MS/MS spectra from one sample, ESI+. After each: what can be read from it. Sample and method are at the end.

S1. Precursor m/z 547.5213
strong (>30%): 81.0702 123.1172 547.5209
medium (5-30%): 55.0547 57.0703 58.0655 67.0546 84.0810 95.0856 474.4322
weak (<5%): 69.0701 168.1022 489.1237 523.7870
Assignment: The ion is C35H67N2O2+. It comes off at 498 s.
Peak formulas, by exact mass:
- 547.5209 = precursor
- 474.4322 = C31H56NO2+ (C4H11N lost)
- 168.1022 = C9H14NO2+
- 123.1172 = C9H15+
- 95.0856 = C7H11+
- 84.0810 = C5H10N+
- 81.0702 = C6H9+
- 69.0701 = C5H9+
- 67.0546 = C5H7+
- 58.0655 = C3H8N+
- 57.0703 = C4H9+
- 55.0547 = C4H7+

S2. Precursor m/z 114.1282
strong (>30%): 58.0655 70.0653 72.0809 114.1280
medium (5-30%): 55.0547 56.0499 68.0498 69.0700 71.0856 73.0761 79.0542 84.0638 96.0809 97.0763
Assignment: C7H16N+; most likely C7H15N as [M+H]+. No structure assigned. It comes off at 514 s.
Peak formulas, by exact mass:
- 114.1280 = precursor
- 72.0809 = C4H10N+ (C3H6 lost)
- 71.0856 = C5H11+ (C2H5N lost)
- 70.0653 = C4H8N+ (C3H8 lost)
- 69.0700 = C5H9+ (C2H7N lost)
- 58.0655 = C3H8N+ (C4H8 lost)
- 56.0499 = C3H6N+ (C4H10 lost)
- 55.0547 = C4H7+ (C3H9N lost)

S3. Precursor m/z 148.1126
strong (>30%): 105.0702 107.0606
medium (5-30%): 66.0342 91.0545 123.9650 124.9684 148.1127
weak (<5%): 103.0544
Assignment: The ion is C10H14N+. It comes off at 516 s.
Chance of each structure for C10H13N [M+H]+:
- N-(2-phenylethyl)ethanimine, CC=NCCc1ccccc1, p=0.09
- 1-(2-phenylethyl)aziridine, c1ccc(CCN2CC2)cc1, p=0.09
- none of these, p=0.82
Peak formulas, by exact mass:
- 148.1127 = precursor
- 105.0702 = C8H9+ (C2H5N lost)
- 103.0544 = C8H7+ (C2H7N lost)
- 91.0545 = C7H7+ (C3H7N lost)
- 66.0342 = C4H4N+ (C6H10 lost)

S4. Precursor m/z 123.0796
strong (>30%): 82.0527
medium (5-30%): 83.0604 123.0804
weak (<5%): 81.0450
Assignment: Unassigned. It comes off at 583 s.

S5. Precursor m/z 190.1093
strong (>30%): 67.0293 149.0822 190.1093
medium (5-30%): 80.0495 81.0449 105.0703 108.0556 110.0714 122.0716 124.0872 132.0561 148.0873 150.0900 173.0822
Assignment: The ion is C9H12N5+. It comes off at 585 s.
Peak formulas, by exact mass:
- 190.1093 = precursor
- 173.0822 = C9H9N4+ (NH3 lost)
- 150.0900 = C7H10N4+•
- 149.0822 = C7H9N4+ (C2H3N lost)
- 148.0873 = C8H10N3+ (CH2N2 lost)
- 132.0561 = C7H6N3+ (C2H6N2 lost)
- 124.0872 = C6H10N3+ (C3H2N2 lost)
- 122.0716 = C6H8N3+ (C3H4N2 lost)
- 110.0714 = C5H8N3+ (C4H4N2 lost)
- 108.0556 = C5H6N3+ (C4H6N2 lost)
- 81.0449 = C4H5N2+ (C5H7N3 lost)
- 80.0495 = C5H6N+ (C4H6N4 lost)
- 67.0293 = C3H3N2+ (C6H9N3 lost)

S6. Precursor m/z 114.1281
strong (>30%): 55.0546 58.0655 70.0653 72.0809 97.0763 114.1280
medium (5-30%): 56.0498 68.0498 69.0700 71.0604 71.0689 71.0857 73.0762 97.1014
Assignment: C7H16N+; most likely C7H15N as [M+H]+. No structure assigned. It comes off at 594 s.
Peak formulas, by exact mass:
- 114.1280 = precursor
- 97.1014 = C7H13+ (NH3 lost)
- 72.0809 = C4H10N+ (C3H6 lost)
- 71.0857 = C5H11+ (C2H5N lost)
- 70.0653 = C4H8N+ (C3H8 lost)
- 69.0700 = C5H9+ (C2H7N lost)
- 58.0655 = C3H8N+ (C4H8 lost)
- 56.0498 = C3H6N+ (C4H10 lost)
- 55.0546 = C4H7+ (C3H9N lost)

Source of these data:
Instrument: Q Exactive
Sample: run type: blank
Dataset: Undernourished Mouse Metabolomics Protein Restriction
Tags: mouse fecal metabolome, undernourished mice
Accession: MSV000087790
